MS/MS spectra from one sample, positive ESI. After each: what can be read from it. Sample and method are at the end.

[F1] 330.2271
major [above 30% of base peak]:
95.0860 [C7H11+],99.0444 [C5H7O2+],123.0806
moderate [10-30%]:
81.0704 [C6H9+],83.0861 [C6H11+],97.0652 [C6H9O+],97.1016 [C7H13+],101.0601 [C5H9O2+],107.0858 [C8H11+],109.1014 [C8H13+],121.1013,123.1169 [C9H15+],135.1168 [C10H15+],141.0909 [C8H13O2+],277.2158,295.2262,313.2364
minor [below 10%]:
267.2316
Result: C17H32NO5+; most likely C17H28O5 as [M+NH4]+. No structure assigned. Retention time: 592 s.

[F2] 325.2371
major [above 30% of base peak]:
95.0859 [C7H11+],107.0858 [C8H11+],109.1014 [C8H13+],111.0807 [C7H11O+],121.1013,123.0806,123.1169 [C9H15+],125.0961 [C8H13O+],137.0960,151.1117 [C10H15O+],151.1480,177.1273 [C12H17O+],261.2210,279.2314,289.2159 [C19H29O2+],307.2264 [C19H31O3+]
moderate [10-30%]:
97.1016 [C7H13+],135.1168 [C10H15+]
Result: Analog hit: FA 18:2;O3 | [M+H-H2O]+ | delta +14.0157 | +CH2. 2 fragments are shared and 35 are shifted. That gives C19H33O4+. The link is tentative. Retention time: 595 s.

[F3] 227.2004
major [above 30% of base peak]:
81.0704 [C6H9+],83.0860 [C6H11+],95.0859 [C7H11+],107.0858 [C8H11+],109.1014 [C8H13+],121.1013,135.1168,149.1324 [C11H17+],191.1793 [C14H23+],227.2003 [C14H27O2+ precursor]
moderate [10-30%]:
93.0703 [C7H9+],97.1016 [C7H13+],123.1169 [C9H15+],137.1324 [C10H17+],151.1481 [C11H19+]
minor [below 10%]:
85.0653 [C5H9O+],111.0807 [C7H11O+],177.1637 [C13H21+]
Result: C14H27O2+; most likely C14H26O2 as [M+H]+. No structure assigned. Retention time: 593 s.
Structure candidates for C14H26O2 [M+H]+, most likely first: 26% 14-hydroxytetradec-9-en-2-one, CC(=O)CCCCCCC=CCCCCO; 74% none of these

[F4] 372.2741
major [above 30% of base peak]:
95.0859 [C7H11+],97.0652 [C6H9O+],99.0444 [C5H7O2+],107.0858 [C8H11+],109.1014 [C8H13+],121.1013,277.2154,287.2000 [C19H27O2+],305.2104 [C19H29O3+]
moderate [10-30%]:
81.0704 [C6H9+],123.0805,123.1169 [C9H15+],127.0754 [C7H11O2+],135.1168 [C10H15+],259.2055 [C18H27O+],291.2313 [C19H31O2+],323.2209,337.2364
Result: C20H38NO5+; most likely C20H34O5 as [M+NH4]+. No structure assigned. Retention time: 594 s.

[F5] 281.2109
major [above 30% of base peak]:
81.0704 [C6H9+],95.0859 [C7H11+],107.0858 [C8H11+],109.1014 [C8H13+],119.0857 [C9H11+],121.1013,123.0805,123.1169 [C9H15+],133.1012,135.1168 [C10H15+],137.0960,147.1167 [C11H15+],149.1324 [C11H17+],187.1481 [C14H19+],221.1896 [C15H25O+],263.2003 [C17H27O2+],281.2104 [C17H29O3+ precursor]
moderate [10-30%]:
93.0703 [C7H9+]
Result: Composition C17H29O3+; not identified further. Retention time: 591 s.

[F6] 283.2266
major [above 30% of base peak]:
95.0859 [C7H11+],109.1014 [C8H13+],265.2159 [C17H29O2+]
moderate [10-30%]:
81.0704 [C6H9+],83.0861 [C6H11+],107.0858 [C8H11+],121.1013,123.0805,123.1169 [C9H15+],125.0961 [C8H13O+],135.1168 [C10H15+],141.0909 [C8H13O2+],149.1324 [C11H17+],151.1480 [C11H19+],189.1636 [C14H21+],219.2106 [C16H27+],229.1949 [C17H25+],247.2054 [C17H27O+]
Result: Composition C17H31O3+; not identified further. Retention time: 597 s.

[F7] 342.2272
major [above 30% of base peak]:
149.0960 [C10H13O+],229.1586 [C16H21O+],247.1691 [C16H23O2+],275.1639 [C17H23O3+],279.1954 [C17H27O3+],293.1746 [C17H25O4+],325.2008 [C18H29O5+]
moderate [10-30%]:
99.0444 [C5H7O2+],107.0858 [C8H11+],109.1015 [C8H13+],121.1013,191.1065,201.1636 [C15H21+],257.1533 [C17H21O2+],261.2211,289.2156,307.2259,311.1850 [C17H27O5+]
Result: Composition C18H32NO5+; not identified further. Retention time: 599 s.

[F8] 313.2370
major [above 30% of base peak]:
95.0859 [C7H11+],109.1014 [C8H13+],123.1169 [C9H15+]
moderate [10-30%]:
81.0704 [C6H9+],83.0861 [C6H11+],107.0858 [C8H11+],115.0755,121.1013,125.0961 [C8H13O+],135.1168 [C10H15+],137.1324 [C10H17+],143.1066,149.1324 [C11H17+],151.1480 [C11H19+],231.2105 [C17H27+],268.2633,277.2158 [C18H29O2+],295.2263 [C18H31O3+]
Result: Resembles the [M+H]+ spectrum of Nephrosteranic acid (CCCCCCCCCCCC1OC(=O)C(C)C1C(=O)O, m/z 299.2217); the precursor differs by +CH2. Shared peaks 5, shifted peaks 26. That gives C18H32O4 ([M+H]+). Treat the relationship as a lead only. Retention time: 582 s.

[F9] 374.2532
major [above 30% of base peak]:
81.0704 [C6H9+],83.0860 [C6H11+],95.0859 [C7H11+],97.0651 [C6H9O+],99.0444 [C5H7O2+],107.0858 [C8H11+],109.1014 [C8H13+],111.0806 [C7H11O+],113.0599 [C6H9O2+],121.1012,123.0805,123.1169 [C9H15+],135.1168 [C10H15+],247.1689 [C16H23O2+],293.2466,303.2313
moderate [10-30%]:
149.1323 [C11H17+],339.2523
Result: C19H36NO6+; most likely C19H32O6 as [M+NH4]+. No structure assigned. Retention time: 590 s.

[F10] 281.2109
major [above 30% of base peak]:
95.0860 [C7H11+],109.1014 [C8H13+],135.1168 [C10H15+],281.2109 [C17H29O3+ precursor]
moderate [10-30%]:
81.0704 [C6H9+],93.0703 [C7H9+],107.0858 [C8H11+],119.0857 [C9H11+],121.1013,123.0806,123.1169 [C9H15+],133.1012,147.1168 [C11H15+],149.1325 [C11H17+],187.1481 [C14H19+],205.1586 [C14H21O+],227.1793 [C17H23+],263.2003 [C17H27O2+]
Result: Composition C17H29O3+; not identified further. Retention time: 597 s.

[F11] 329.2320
major [above 30% of base peak]:
81.0704 [C6H9+],95.0859 [C7H11+],107.0858 [C8H11+],109.1014 [C8H13+],121.1013,123.1169 [C9H15+],135.1168 [C10H15+],251.2003 [C16H27O2+],297.2062 [C17H29O4+]
moderate [10-30%]:
83.0861 [C6H11+],93.0703 [C7H9+],123.0806,133.1012,137.0961,137.1324 [C10H17+],149.1324 [C11H17+],215.1792 [C16H23+],261.1845 [C17H25O2+]
Result: Level 3: related to the [M+H]+ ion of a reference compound, O=C(O)CCCCCCCCCCC(=O)CCCCC(=O)O, with +CH2 (+14.0157 Da). (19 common, 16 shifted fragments) That gives C18H32O5 ([M+H]+). Reads as one more CH2 (methylated form or homolog). The formula is firmer than the structure. Retention time: 600 s.

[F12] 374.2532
major [above 30% of base peak]:
81.0704 [C6H9+],83.0861 [C6H11+],95.0860 [C7H11+],107.0858 [C8H11+],109.1014 [C8H13+],113.0599 [C6H9O2+],121.1013,123.0806,123.1169 [C9H15+],247.1691 [C16H23O2+],307.1907 [C18H27O4+]
moderate [10-30%]:
97.0652 [C6H9O+],109.0651 [C7H9O+],111.0807 [C7H11O+],119.0857 [C9H11+],135.1168 [C10H15+],137.0961,275.1639 [C17H23O3+]
Result: C19H36NO6+; most likely C19H32O6 as [M+NH4]+. No structure assigned. Retention time: 597 s.

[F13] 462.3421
major [above 30% of base peak]:
104.1073 [C5H14NO+],462.3424 [C24H48NO7+ precursor]
moderate [10-30%]:
132.1019 [C6H14NO2+]
minor [below 10%]:
81.0704,86.0969,95.0860,97.0652,99.0444,107.0858,109.1014,113.0600,123.0805
Result: Composition C24H48NO7+; not identified further. Retention time: 591 s.

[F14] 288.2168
major [above 30% of base peak]:
175.1480 [C13H19+],193.1586 [C13H21O+],221.1534 [C14H21O2+],257.1744 [C14H25O4+]
moderate [10-30%]:
95.0859 [C7H11+],119.0856 [C9H11+],133.1011,135.1168 [C10H15+],151.1480 [C11H19+],211.1691 [C13H23O2+],271.1901 [C15H27O4+]
minor [below 10%]:
83.0860 [C6H11+],97.1016 [C7H13+],109.1014 [C8H13+],121.1012,203.1429 [C14H19O+],239.1637 [C14H23O3+],253.1798 [C15H25O3+]
Result: Composition C15H30NO4+; not identified further. Retention time: 580 s.

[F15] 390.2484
major [above 30% of base peak]:
97.0652 [C6H9O+],113.0600 [C6H9O2+]
moderate [10-30%]:
81.0704 [C6H9+],85.0653 [C5H9O+],93.0704 [C7H9+],95.0860 [C7H11+],99.0444 [C5H7O2+],99.0808 [C6H11O+],101.0601 [C5H9O2+],107.0858 [C8H11+],109.0651 [C7H9O+],109.1015 [C8H13+],111.0807 [C7H11O+],115.0756 [C6H11O2+],121.1013,123.0806,123.1170 [C9H15+],125.0962 [C8H13O+]
Result: C19H36NO7+; most likely C19H32O7 as [M+NH4]+. No structure assigned. Retention time: 579 s.

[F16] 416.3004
major [above 30% of base peak]:
95.0859 [C7H11+],97.0652 [C6H9O+],107.0858 [C8H11+],109.1014 [C8H13+],121.1013,123.0806,123.1169 [C9H15+],135.1168 [C10H15+],303.2312 [C20H31O2+],321.2418 [C20H33O3+],349.2372 [C21H33O4+],367.2488 [C21H35O5+]
moderate [10-30%]:
81.0704 [C6H9+],109.0650 [C7H9O+],111.0807 [C7H11O+],133.1012,149.1324 [C11H17+],331.2261 [C21H31O3+]
Result: C22H42NO6+; most likely C22H38O6 as [M+NH4]+. No structure assigned. Retention time: 595 s.

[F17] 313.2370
major [above 30% of base peak]:
81.0704 [C6H9+],95.0859 [C7H11+],107.0858 [C8H11+],109.1014 [C8H13+],111.0807 [C7H11O+],121.1013,123.1169 [C9H15+],137.0960,149.1324 [C11H17+],151.1117 [C10H15O+],277.2159 [C18H29O2+]
moderate [10-30%]:
83.0860 [C6H11+],135.1168 [C10H15+],147.1167 [C11H15+],163.1479 [C12H19+],165.1273 [C11H17O+],259.2054 [C18H27O+],295.2258
Result: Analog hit: FA 18:2;O3 | [M+H-H2O]+ | delta +2.0157 | +H2. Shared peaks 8, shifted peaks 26. Ion formula C18H33O4+. Most simply two more hydrogens (a reduced form), position undetermined. Treat the relationship as a lead only. Retention time: 596 s.

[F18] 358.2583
major [above 30% of base peak]:
95.0859 [C7H11+],109.1014 [C8H13+],221.1898 [C15H25O+],239.2003 [C15H27O2+],245.1897 [C17H25O+],263.2002 [C17H27O2+],281.2108 [C17H29O3+],291.1949 [C18H27O3+],327.2161 [C18H31O5+]
moderate [10-30%]:
107.0858 [C8H11+],121.1013,123.0806,123.1169 [C9H15+],135.1168 [C10H15+],177.1636 [C13H21+],217.1949 [C16H25+],235.2054 [C16H27O+],309.2057 [C18H29O4+]
Result: Composition C19H36NO5+; not identified further. Retention time: 598 s.

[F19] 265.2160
major [above 30% of base peak]:
81.0705 [C6H9+],95.0860 [C7H11+],107.0858 [C8H11+],109.1015 [C8H13+],121.1013,123.0806,123.1170 [C9H15+],191.1066,265.2154 [C17H29O2+ precursor]
moderate [10-30%]:
119.0857 [C9H11+],123.0443 [C7H7O2+],135.1168 [C10H15+],137.0961,149.1325 [C11H17+],159.1168,161.1324 [C12H17+],205.1586 [C14H21O+],233.1532
Result: Composition C17H29O2+; not identified further. Retention time: 597 s.

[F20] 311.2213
major [above 30% of base peak]:
95.0859 [C7H11+],107.0857 [C8H11+],109.1014 [C8H13+],123.0805,247.2053 [C17H27O+],265.2158 [C17H29O2+],275.2001 [C18H27O2+],293.2103
moderate [10-30%]:
81.0704 [C6H9+],97.0651 [C6H9O+],121.1013,123.1168 [C9H15+],137.0960,137.1323 [C10H17+],139.0752 [C8H11O2+],149.1323 [C11H17+],151.1116 [C10H15O+],163.1116 [C11H15O+]
Result: Composition C18H31O4+; not identified further. Retention time: 583 s.

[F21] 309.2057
major [above 30% of base peak]:
95.0859 [C7H11+],109.1014 [C8H13+],115.0391 [C5H7O3+],121.1013,123.0805,133.1012,137.0596 [C8H9O2+],165.0545 [C9H9O3+],179.1065 [C11H15O2+],193.1222 [C12H17O2+],221.1170 [C13H17O3+],249.1846 [C16H25O2+],281.2108 [C17H29O3+]
moderate [10-30%]:
107.0858 [C8H11+],119.0856 [C9H11+],147.1167 [C11H15+],175.1117 [C12H15O+],253.1431 [C14H21O4+]
Result: Composition C18H29O4+; not identified further. Retention time: 590 s.

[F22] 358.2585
major [above 30% of base peak]:
95.0859 [C7H11+],97.0652 [C6H9O+],99.0444 [C5H7O2+],109.1014 [C8H13+],121.1013,123.0805,135.1167 [C10H15+],187.1480 [C14H19+],227.1792 [C17H23+],245.1897 [C17H25O+],263.2002 [C17H27O2+],273.1845 [C18H25O2+],277.2159 [C18H29O2+],291.1949 [C18H27O3+],323.2211 [C19H31O4+]
moderate [10-30%]:
107.0858 [C8H11+],119.0856 [C9H11+],309.2053
Result: Composition C19H36NO5+; not identified further. Retention time: 580 s.

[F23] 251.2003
major [above 30% of base peak]:
81.0704 [C6H9+],95.0860 [C7H11+],107.0858 [C8H11+],109.1015 [C8H13+],121.1013,123.0806,123.1169 [C9H15+],135.1168 [C10H15+],137.0961,175.1481 [C13H19+],251.2000 [C16H27O2+ precursor]
moderate [10-30%]:
111.0807 [C7H11O+],119.0857 [C9H11+],125.0962 [C8H13O+],133.1012,173.1325 [C13H17+],191.1429 [C13H19O+],233.1896 [C16H25O+]
Result: Composition C16H27O2+; not identified further. Retention time: 582 s.

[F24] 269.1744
major [above 30% of base peak]:
195.1378 [C12H19O2+]
moderate [10-30%]:
109.1014 [C8H13+],135.0804 [C9H11O+],137.0960,139.0753 [C8H11O2+],149.1324 [C11H17+],151.1480 [C11H19+],269.1746 [C15H25O4+ precursor]
minor [below 10%]:
95.0859 [C7H11+],107.0858 [C8H11+],111.0806 [C7H11O+],125.0962 [C8H13O+],167.1429 [C11H19O+],175.1480 [C13H19+],191.1429 [C13H19O+],193.1586 [C13H21O+],237.1482 [C14H21O3+],251.2003
Result: Composition C15H25O4+; not identified further. Retention time: 587 s.

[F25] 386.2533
major [above 30% of base peak]:
95.0859 [C7H11+],97.0651 [C6H9O+],99.0444 [C5H7O2+],107.0858 [C8H11+],109.1014 [C8H13+],113.0599 [C6H9O2+],121.1013,123.0805,123.1169 [C9H15+],133.1011,135.1167 [C10H15+],137.0960,139.0752 [C8H11O2+],141.0909 [C8H13O2+],269.2665,305.2466,333.2418,351.2523
Result: C20H36NO6+; most likely C20H32O6 as [M+NH4]+. No structure assigned. Retention time: 590 s.

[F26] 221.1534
major [above 30% of base peak]:
95.0860 [C7H11+],107.0859 [C8H11+],109.1015 [C8H13+],119.0857 [C9H11+],121.1014,133.1013,147.1168 [C11H15+],161.0961 [C11H13O+],161.1324 [C12H17+],163.1481,175.1481 [C13H19+],203.1792,221.1536 [C14H21O2+ precursor]
moderate [10-30%]:
81.0704 [C6H9+],105.0702 [C8H9+],123.0806,123.1170 [C9H15+],203.1433 [C14H19O+]
Result: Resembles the [M+H-2H2O]+ spectrum of 5-hydroxyculmorin (CC1(C)C(O)CCC2(C)C3C(O)CC2(C)C(O)C31, m/z 219.1743); the precursor differs by +O -CH2. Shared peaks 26, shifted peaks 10. Ion formula C14H21O2+. The scaffold is a hypothesis. Retention time: 581 s.

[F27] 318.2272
major [above 30% of base peak]:
129.0546 [C6H9O3+],181.1585 [C12H21O+],191.1428 [C13H19O+],209.1534 [C13H21O2+],219.1377 [C14H19O2+],237.1482 [C14H21O3+],255.1587 [C14H23O4+],269.1745 [C15H25O4+]
moderate [10-30%]:
95.0859 [C7H11+],109.1014 [C8H13+],123.1169 [C9H15+],125.0598 [C7H9O2+],139.0752 [C8H11O2+],149.1323 [C11H17+],151.1480 [C11H19+],163.1479 [C12H19+],173.1324 [C13H17+],223.1690 [C14H23O2+]
Result: Composition C16H32NO5+; not identified further. Retention time: 593 s.

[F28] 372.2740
major [above 30% of base peak]:
81.0704 [C6H9+],95.0859 [C7H11+],99.0444 [C5H7O2+],107.0858 [C8H11+],109.1014 [C8H13+],113.0599 [C6H9O2+],121.1013,123.0805,123.1169 [C9H15+],135.1167 [C10H15+],137.0960,149.1324 [C11H17+],277.2154,287.1999 [C19H27O2+],295.2258,305.2104,323.2209
moderate [10-30%]:
133.1012
Result: C20H38NO5+; most likely C20H34O5 as [M+NH4]+. No structure assigned. Retention time: 600 s.

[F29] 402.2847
major [above 30% of base peak]:
81.0704 [C6H9+],93.0703 [C7H9+],95.0860 [C7H11+],97.0652 [C6H9O+],99.0445 [C5H7O2+],107.0858 [C8H11+],109.0651 [C7H9O+],109.1014 [C8H13+],111.0807 [C7H11O+],113.0599 [C6H9O2+],121.1013,123.0806,123.1169 [C9H15+],135.1169 [C10H15+],149.1325 [C11H17+],289.2157 [C19H29O2+],307.2262 [C19H31O3+],335.2209
Result: C21H40NO6+; most likely C21H36O6 as [M+NH4]+. No structure assigned. Retention time: 591 s.

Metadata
Source given for the study: environmental samples
Acquired on: Q Exactive
This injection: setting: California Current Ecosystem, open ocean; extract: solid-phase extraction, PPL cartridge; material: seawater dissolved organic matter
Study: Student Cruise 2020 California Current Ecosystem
Keywords: DOM, Ocean, CCE
MassIVE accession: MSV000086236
